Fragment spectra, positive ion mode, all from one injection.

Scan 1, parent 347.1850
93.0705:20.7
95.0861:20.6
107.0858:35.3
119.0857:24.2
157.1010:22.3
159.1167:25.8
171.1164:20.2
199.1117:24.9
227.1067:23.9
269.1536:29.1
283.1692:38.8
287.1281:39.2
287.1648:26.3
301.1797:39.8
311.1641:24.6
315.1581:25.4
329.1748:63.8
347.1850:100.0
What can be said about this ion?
The ion is C20H27O5+. Estimated probability 0.99. Elutes at 8.7 min.
Peak assignments: 93.0705 = C7H9+; 95.0861 = C7H11+; 107.0858 = C8H11+; 119.0857 = C9H11+; 157.1010 = C12H13+; 159.1167 = C12H15+; 171.1164 = C13H15+; 199.1117 = C14H15O+; 227.1067 = C15H15O2+; 269.1536 = C18H21O2+ (loss of C2H6O3); 283.1692 = C19H23O2+ (loss of CH2O2 + H2O); 287.1281 = C17H19O4+ (loss of C3H8O); 287.1648 = C18H23O3+ (loss of C2H4O2); 301.1797 = C19H25O3+ (loss of CH2O2); 311.1641 = C20H23O3+ (loss of 2 H2O); 329.1748 = C20H25O4+ (loss of H2O); 347.1850 = precursor

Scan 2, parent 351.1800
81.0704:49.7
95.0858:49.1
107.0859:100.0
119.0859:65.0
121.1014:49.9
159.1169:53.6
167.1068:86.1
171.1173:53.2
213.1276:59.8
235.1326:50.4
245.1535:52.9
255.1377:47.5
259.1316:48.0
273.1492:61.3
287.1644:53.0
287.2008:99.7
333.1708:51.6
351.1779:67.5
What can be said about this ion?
The ion is C19H27O6+. Estimated probability 0.99. Elutes at 8.7 min.
Peak assignments: 81.0704 = C6H9+; 95.0858 = C7H11+; 107.0859 = C8H11+; 119.0859 = C9H11+; 121.1014 = C9H13+; 159.1169 = C12H15+; 167.1068 = C10H15O2+; 171.1173 = C13H15+; 213.1276 = C15H17O+; 235.1326 = C14H19O3+; 245.1535 = C16H21O2+; 273.1492 = C17H21O3+ (loss of C2H6O3); 287.1644 = C18H23O3+ (loss of CH2O2 + H2O); 333.1708 = C19H25O5+ (loss of H2O); 351.1779 = precursor

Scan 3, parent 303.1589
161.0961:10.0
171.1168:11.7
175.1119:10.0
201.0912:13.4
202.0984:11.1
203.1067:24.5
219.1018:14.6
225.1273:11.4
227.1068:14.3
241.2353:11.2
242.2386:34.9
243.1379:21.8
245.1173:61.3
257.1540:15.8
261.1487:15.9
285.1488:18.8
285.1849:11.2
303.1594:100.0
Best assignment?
The ion is C18H23O4+. Estimated probability 0.99. Elutes at 8.8 min.
Peak assignments: 161.0961 = C11H13O+; 171.1168 = C13H15+; 175.1119 = C12H15O+; 201.0912 = C13H13O2+; 202.0984 = C13H14O2+•; 203.1067 = C13H15O2+; 219.1018 = C13H15O3+ (loss of C5H8O); 225.1273 = C16H17O+ (loss of C2H6O3); 227.1068 = C15H15O2+ (loss of C3H8O2); 243.1379 = C16H19O2+ (loss of C2H4O2); 245.1173 = C15H17O3+ (loss of C3H6O); 257.1540 = C17H21O2+ (loss of CH2O2); 261.1487 = C16H21O3+ (loss of C2H2O); 285.1488 = C18H21O3+ (loss of H2O); 303.1594 = precursor

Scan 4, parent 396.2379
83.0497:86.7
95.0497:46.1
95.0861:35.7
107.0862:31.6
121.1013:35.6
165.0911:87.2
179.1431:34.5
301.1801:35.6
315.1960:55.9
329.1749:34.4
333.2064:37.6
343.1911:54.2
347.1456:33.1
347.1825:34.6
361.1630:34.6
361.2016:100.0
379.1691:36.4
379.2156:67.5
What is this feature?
The ion is C21H34NO6+. Estimated probability 1.00. Elutes at 8.8 min.
Peak assignments: 83.0497 = C5H7O+; 95.0497 = C6H7O+; 95.0861 = C7H11+; 107.0862 = C8H11+; 121.1013 = C9H13+; 165.0911 = C10H13O2+; 179.1431 = C12H19O+; 301.1801 = C19H25O3+ (loss of C2H9NO3); 315.1960 = C20H27O3+ (loss of CH7NO3); 329.1749 = C20H25O4+ (loss of CH9NO2); 333.2064 = C20H29O4+ (loss of CH5NO2); 343.1911 = C21H27O4+ (loss of 2 H2O + NH3); 361.2016 = C21H29O5+ (loss of H2O + NH3)

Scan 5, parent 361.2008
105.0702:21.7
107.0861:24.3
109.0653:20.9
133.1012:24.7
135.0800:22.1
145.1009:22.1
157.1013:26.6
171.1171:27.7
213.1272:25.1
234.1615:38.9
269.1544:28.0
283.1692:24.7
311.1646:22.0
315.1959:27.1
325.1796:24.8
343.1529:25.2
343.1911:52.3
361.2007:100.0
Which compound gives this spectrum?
The ion is C21H29O5+. Estimated probability 1.00. Elutes at 8.8 min.
Peak assignments: 105.0702 = C8H9+; 107.0861 = C8H11+; 109.0653 = C7H9O+; 133.1012 = C10H13+; 135.0800 = C9H11O+; 157.1013 = C12H13+; 171.1171 = C13H15+; 213.1272 = C15H17O+; 234.1615 = C15H22O2+•; 269.1544 = C18H21O2+ (loss of C3H8O3); 283.1692 = C19H23O2+ (loss of C2H6O3); 311.1646 = C20H23O3+ (loss of CH6O2); 315.1959 = C20H27O3+ (loss of CH2O2); 343.1911 = C21H27O4+ (loss of H2O); 361.2007 = precursor

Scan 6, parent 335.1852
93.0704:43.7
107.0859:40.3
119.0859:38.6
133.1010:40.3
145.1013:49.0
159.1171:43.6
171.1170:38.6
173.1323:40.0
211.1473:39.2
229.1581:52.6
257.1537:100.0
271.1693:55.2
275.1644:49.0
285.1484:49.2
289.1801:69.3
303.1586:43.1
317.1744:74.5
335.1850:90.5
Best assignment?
The ion is C19H27O5+. Estimated probability 1.00. Elutes at 8.8 min.
Peak assignments: 93.0704 = C7H9+; 107.0859 = C8H11+; 119.0859 = C9H11+; 133.1010 = C10H13+; 159.1171 = C12H15+; 171.1170 = C13H15+; 173.1323 = C13H17+; 257.1537 = C17H21O2+ (loss of C2H6O3); 271.1693 = C18H23O2+ (loss of CH2O2 + H2O); 275.1644 = C17H23O3+ (loss of C2H4O2); 285.1484 = C18H21O3+ (loss of CH6O2); 289.1801 = C18H25O3+ (loss of CH2O2); 335.1850 = precursor

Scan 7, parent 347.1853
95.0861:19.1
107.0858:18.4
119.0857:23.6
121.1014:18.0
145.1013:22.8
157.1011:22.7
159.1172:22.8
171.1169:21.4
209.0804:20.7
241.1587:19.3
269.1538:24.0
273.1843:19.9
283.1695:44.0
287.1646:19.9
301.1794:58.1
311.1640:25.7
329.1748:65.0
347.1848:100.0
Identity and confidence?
The ion is C20H27O5+. Estimated probability 0.99. Elutes at 8.8 min.
Structure candidates for C20H28O6 [M+H-H2O]+, most likely first: 7% Amarolide, CC1CC(O)C(=O)C2(C)C1CC1OC(=O)CC3C(C)C(=O)C(O)C2C13C; 5% Penioxalicin, C=C1CC2OC(=O)C(C)C2C(C)(CC(=O)O)C1CCC(C)=C(C)C(=O)O; 88% not listed
Peak assignments: 95.0861 = C7H11+; 107.0858 = C8H11+; 119.0857 = C9H11+; 121.1014 = C9H13+; 157.1011 = C12H13+; 159.1172 = C12H15+; 171.1169 = C13H15+; 241.1587 = C17H21O+; 269.1538 = C18H21O2+ (loss of C2H6O3); 283.1695 = C19H23O2+ (loss of CH2O2 + H2O); 287.1646 = C18H23O3+ (loss of C2H4O2); 329.1748 = C20H25O4+ (loss of H2O); 347.1848 = precursor

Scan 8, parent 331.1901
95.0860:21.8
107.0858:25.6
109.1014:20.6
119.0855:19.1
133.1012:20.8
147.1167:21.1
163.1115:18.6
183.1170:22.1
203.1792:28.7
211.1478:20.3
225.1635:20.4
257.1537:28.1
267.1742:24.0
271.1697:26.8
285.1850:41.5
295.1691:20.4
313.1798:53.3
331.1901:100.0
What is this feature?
The ion is C20H27O4+. Estimated probability 0.99. Elutes at 8.9 min.
Peak assignments: 95.0860 = C7H11+; 107.0858 = C8H11+; 109.1014 = C8H13+; 119.0855 = C9H11+; 133.1012 = C10H13+; 147.1167 = C11H15+; 163.1115 = C11H15O+; 183.1170 = C14H15+; 203.1792 = C15H23+; 211.1478 = C16H19+; 225.1635 = C17H21+; 257.1537 = C17H21O2+ (loss of C3H6O2); 267.1742 = C19H23O+ (loss of CH2O2 + H2O); 271.1697 = C18H23O2+ (loss of C2H4O2); 285.1850 = C19H25O2+ (loss of CH2O2); 313.1798 = C20H25O3+ (loss of H2O); 331.1901 = precursor

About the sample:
Source given for the study: environmental samples
MS platform: Q Exactive
Preparation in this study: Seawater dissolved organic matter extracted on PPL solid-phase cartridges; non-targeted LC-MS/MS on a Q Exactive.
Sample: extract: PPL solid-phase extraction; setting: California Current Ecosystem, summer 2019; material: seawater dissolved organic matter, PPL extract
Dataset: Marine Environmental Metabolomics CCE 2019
